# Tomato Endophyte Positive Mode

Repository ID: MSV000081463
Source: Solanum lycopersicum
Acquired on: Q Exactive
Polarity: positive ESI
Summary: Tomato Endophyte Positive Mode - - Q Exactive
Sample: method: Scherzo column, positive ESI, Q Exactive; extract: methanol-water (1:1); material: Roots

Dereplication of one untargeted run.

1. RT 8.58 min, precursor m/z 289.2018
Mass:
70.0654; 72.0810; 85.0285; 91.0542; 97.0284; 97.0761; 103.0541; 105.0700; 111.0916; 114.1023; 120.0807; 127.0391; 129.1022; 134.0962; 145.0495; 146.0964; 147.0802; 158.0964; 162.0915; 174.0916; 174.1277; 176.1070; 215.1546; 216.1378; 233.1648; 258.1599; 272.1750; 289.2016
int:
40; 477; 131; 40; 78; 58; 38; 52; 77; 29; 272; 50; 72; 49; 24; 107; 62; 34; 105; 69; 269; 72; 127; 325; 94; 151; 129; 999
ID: Fragment formulas: 216.1378 C14H18NO+, 120.0807 C8H10N+, 72.0810 C4H10N+. Best formula C16H24N4O as [M+H]+; not identified further.

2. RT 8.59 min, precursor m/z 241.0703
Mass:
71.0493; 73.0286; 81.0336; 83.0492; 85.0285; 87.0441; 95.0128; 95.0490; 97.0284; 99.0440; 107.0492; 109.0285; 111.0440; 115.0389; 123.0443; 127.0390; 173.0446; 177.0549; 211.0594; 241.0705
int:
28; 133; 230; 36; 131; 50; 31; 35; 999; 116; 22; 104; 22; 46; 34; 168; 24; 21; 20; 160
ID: The ion is C11H13O6+.

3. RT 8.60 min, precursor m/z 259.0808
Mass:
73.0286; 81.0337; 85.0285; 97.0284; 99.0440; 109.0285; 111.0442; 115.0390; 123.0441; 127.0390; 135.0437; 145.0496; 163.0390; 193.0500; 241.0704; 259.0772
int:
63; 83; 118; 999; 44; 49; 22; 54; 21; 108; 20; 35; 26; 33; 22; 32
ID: The ion is C11H15O7+.

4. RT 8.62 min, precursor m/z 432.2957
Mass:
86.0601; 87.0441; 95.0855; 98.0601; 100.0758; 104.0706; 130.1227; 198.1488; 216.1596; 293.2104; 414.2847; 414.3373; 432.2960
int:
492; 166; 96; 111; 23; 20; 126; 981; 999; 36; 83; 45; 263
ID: Best ion formula, uncertain: C22H42NO7+.

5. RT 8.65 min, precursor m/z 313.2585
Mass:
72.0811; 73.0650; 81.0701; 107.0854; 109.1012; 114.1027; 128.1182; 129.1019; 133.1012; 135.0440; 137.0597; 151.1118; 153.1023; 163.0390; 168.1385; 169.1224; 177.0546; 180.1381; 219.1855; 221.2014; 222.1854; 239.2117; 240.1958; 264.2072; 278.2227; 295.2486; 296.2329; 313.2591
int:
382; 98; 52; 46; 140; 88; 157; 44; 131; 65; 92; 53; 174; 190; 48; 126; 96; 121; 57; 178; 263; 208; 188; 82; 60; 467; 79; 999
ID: Best formula C16H32N4O2 as [M+H]+; not identified further.

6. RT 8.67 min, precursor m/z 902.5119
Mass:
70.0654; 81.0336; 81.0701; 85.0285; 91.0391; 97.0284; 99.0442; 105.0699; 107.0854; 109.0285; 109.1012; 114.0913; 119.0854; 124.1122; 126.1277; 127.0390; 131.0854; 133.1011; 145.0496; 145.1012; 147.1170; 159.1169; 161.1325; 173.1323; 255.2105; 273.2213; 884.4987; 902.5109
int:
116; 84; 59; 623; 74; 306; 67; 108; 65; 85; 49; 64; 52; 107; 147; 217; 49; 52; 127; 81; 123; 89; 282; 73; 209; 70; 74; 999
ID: Likely formula C45H75NO17 ([M+H]+, ion C45H76NO17+).
Possible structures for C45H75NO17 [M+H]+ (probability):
- CC1CCC2(NC1)OC1CC3C4CCC5CC(OC6OC(CO)C(OC7OC(CO)C(O)C(O)C7OC7OC(CO)C(O)C(O)C7O)C(O)C6O)CCC5(C)C4CCC3(C)C1C2C: 27%
- CC1CCC2(NC1)OC1CC3C4CCC5CC(OC6OC(CO)C(O)C(OC7OC(CO)C(O)C(O)C7O)C6OC6OC(CO)C(O)C(O)C6O)CCC5(C)C4CCC3(C)C1C2C (in silico): 5%
- something else: 68%

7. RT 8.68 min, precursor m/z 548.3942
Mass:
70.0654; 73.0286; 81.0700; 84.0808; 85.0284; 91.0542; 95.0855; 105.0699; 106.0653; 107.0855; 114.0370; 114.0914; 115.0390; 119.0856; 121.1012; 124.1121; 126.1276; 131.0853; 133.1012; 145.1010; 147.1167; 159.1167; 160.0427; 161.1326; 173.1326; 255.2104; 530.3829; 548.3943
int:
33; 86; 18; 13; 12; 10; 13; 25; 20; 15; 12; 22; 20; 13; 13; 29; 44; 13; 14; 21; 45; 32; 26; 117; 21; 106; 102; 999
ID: Fragments: 530.3829 C32H52NO5+, 255.2104 C19H27+, 161.1326 C12H17+. The ion is C32H54NO6+. Class: Steroids and steroid derivatives.

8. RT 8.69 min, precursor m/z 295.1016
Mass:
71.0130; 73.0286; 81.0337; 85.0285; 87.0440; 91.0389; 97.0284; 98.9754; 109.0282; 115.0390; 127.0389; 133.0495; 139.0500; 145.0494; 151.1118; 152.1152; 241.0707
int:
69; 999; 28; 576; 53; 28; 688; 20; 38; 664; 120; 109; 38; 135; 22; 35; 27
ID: The ion is C11H19O9+.

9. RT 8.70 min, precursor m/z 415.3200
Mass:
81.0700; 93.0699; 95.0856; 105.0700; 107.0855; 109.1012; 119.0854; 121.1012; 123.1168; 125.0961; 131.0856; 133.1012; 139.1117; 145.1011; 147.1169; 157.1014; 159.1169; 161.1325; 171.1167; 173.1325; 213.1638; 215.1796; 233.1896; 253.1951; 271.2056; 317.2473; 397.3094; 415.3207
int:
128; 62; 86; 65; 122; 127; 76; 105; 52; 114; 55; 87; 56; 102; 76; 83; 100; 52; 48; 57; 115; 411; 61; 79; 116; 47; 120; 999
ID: Assigned ions: 215.1796 C16H23+, 109.1012 C8H13+, 107.0855 C8H11+, 81.0700 C6H9+. The ion is C27H43O3+. May be an in-source fragment.

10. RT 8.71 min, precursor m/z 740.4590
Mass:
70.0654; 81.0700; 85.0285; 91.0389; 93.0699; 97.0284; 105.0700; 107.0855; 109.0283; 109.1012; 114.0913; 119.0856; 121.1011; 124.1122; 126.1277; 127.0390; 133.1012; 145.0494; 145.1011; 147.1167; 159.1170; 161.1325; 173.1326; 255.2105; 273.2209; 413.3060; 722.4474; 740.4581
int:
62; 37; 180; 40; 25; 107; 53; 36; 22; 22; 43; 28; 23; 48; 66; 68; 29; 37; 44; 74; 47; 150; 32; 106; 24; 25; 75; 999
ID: Likely formula C39H65NO12 ([M+H]+, ion C39H66NO12+).
Possible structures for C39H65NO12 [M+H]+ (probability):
- gamma-Tomatine, CC1CCC2(NC1)OC1CC3C4CCC5CC(OC6OC(CO)C(OC7OC(CO)C(O)C(O)C7O)C(O)C6O)CCC5(C)C4CCC3(C)C1C2C: 30%
- CC1CCC2(NC1)OC1CC3C4CCC5CC(OC6OC(CO)C(O)C(O)C6OC6OC(CO)C(O)C(O)C6O)CCC5(C)C4CCC3(C)C1C2C (in silico): 3%
- something else: 67%

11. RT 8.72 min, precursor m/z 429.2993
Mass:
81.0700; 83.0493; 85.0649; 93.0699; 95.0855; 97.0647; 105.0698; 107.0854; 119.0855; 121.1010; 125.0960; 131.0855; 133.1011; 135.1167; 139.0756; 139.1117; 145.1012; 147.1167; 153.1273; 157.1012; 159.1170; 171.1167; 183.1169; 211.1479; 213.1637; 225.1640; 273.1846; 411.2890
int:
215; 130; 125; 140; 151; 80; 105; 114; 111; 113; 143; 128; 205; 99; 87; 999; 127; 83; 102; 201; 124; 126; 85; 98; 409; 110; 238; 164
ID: Fragments: 273.1846 C18H25O2+, 213.1637 C16H21+, 139.1117 C9H15O+. The ion is C27H41O4+.

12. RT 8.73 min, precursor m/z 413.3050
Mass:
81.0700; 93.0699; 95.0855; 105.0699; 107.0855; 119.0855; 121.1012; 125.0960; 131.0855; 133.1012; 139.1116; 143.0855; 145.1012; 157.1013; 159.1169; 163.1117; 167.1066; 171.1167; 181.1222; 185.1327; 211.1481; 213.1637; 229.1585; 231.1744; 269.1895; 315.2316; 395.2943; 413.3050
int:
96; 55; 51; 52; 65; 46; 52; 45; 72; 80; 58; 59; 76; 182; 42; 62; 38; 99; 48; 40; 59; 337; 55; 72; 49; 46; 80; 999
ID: The ion is C27H41O3+.

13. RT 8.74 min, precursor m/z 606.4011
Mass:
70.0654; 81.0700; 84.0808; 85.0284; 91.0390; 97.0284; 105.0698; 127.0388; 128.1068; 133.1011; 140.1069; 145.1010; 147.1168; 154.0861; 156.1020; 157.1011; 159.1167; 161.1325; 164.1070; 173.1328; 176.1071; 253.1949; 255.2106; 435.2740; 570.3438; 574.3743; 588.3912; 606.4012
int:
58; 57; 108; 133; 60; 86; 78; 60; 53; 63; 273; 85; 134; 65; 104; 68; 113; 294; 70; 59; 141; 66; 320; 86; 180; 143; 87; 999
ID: Fragment formulas: 255.2106 C19H27+, 161.1325 C12H17+, 140.1069 C8H14NO+. Likely formula C34H55NO8 ([M+H]+, ion C34H56NO8+). Class: Steroids and steroid derivatives.

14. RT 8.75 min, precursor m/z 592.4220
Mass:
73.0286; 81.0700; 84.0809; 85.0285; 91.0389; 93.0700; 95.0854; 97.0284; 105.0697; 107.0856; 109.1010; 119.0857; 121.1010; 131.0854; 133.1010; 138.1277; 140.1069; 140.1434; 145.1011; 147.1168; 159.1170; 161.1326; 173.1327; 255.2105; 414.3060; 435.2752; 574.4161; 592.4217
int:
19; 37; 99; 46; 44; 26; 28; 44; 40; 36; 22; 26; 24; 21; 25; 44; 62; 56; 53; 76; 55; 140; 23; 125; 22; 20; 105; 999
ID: Likely formula C34H57NO7 ([M+H]+, ion C34H58NO7+). Class: Steroids and steroid derivatives.
Possible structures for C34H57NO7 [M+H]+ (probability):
- CC1CCC2(OC3CC4C5CCC6CC(OC7OC(CO)C(O)C(O)C7O)CCC6(C)C5CCC4(C)C3C2C)N(C)C1 (in silico): 17%
- something else: 83%

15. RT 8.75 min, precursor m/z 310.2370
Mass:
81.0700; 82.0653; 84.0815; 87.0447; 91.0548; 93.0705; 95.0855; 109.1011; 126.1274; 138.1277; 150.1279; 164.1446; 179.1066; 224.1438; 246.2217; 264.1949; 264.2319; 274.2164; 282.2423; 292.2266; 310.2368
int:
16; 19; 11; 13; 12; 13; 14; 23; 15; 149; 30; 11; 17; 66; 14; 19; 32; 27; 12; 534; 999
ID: Fragment formulas: 292.2266 C18H30NO2+, 138.1277 C9H16N+. The ion is C18H32NO3+.

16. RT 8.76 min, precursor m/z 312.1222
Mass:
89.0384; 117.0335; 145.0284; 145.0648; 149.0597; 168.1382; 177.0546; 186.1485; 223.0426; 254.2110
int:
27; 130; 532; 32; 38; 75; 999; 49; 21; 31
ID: The ion is C18H18NO4+.

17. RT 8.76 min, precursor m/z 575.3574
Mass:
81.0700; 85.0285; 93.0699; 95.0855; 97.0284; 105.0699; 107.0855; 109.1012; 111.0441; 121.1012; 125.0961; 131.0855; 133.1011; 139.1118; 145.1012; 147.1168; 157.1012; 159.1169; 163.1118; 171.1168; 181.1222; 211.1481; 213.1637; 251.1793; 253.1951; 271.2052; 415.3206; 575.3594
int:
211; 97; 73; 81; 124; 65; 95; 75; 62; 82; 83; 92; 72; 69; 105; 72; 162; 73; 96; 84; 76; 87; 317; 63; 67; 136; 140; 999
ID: Level 4: C33H51O8+.

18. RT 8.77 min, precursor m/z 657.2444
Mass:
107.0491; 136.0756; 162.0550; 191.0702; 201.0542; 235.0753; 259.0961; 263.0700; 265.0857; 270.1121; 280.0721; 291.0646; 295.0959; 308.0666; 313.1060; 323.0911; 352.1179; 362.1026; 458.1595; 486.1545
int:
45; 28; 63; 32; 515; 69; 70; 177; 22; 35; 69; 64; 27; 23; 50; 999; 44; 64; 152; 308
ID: Likely formula C36H36N2O10 ([M+H]+, ion C36H37N2O10+).
Possible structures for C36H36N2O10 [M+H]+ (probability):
- COc1cc(C2c3cc(O)c(OC)cc3C=C(C(=O)NCC(O)c3ccc(O)cc3)C2C(=O)NCC(O)c2ccc(O)cc2)ccc1O (in silico): 9%
- COc1cc(C2Oc3c(OC)cc(C=CC(=O)NCC(O)c4ccc(O)cc4)cc3C2C(=O)NCC(O)c2ccc(O)cc2)ccc1O (in silico): 4%
- something else: 87%

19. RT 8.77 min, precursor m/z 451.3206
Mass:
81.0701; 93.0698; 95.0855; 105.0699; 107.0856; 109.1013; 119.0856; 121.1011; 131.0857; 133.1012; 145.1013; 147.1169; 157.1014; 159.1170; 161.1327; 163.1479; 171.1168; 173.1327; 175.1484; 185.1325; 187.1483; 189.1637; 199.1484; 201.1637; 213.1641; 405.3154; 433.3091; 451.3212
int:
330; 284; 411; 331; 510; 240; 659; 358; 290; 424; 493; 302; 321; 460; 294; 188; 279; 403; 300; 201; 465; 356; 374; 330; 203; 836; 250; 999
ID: Fragment formulas: 405.3154 C29H41O+, 145.1013 C11H13+, 119.0856 C9H11+, 107.0856 C8H11+. The ion is C30H43O3+.

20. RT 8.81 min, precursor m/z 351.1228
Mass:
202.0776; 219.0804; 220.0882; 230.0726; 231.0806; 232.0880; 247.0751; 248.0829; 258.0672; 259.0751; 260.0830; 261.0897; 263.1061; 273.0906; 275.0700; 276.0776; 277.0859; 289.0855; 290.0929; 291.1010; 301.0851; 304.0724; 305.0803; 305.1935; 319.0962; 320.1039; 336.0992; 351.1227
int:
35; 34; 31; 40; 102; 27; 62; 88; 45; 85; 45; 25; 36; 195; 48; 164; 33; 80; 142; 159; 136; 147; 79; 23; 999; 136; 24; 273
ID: The ion is C21H19O5+.

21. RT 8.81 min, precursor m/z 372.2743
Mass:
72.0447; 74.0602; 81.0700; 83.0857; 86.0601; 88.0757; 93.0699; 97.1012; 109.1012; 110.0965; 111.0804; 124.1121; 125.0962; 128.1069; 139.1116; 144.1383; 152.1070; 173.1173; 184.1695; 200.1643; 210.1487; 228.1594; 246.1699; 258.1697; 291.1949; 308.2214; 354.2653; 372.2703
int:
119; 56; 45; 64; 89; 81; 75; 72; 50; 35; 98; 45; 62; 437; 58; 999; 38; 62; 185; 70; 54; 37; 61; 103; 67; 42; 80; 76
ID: Likely formula C20H37NO5 ([M+H]+, ion C20H38NO5+).

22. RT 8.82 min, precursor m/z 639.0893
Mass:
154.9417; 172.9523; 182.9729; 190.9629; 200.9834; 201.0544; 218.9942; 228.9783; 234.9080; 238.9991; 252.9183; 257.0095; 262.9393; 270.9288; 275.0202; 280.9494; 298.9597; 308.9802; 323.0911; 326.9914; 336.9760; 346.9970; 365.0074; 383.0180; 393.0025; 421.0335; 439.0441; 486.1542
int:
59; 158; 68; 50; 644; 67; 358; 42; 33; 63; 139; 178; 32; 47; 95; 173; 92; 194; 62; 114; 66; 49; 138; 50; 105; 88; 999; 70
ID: Not annotated.
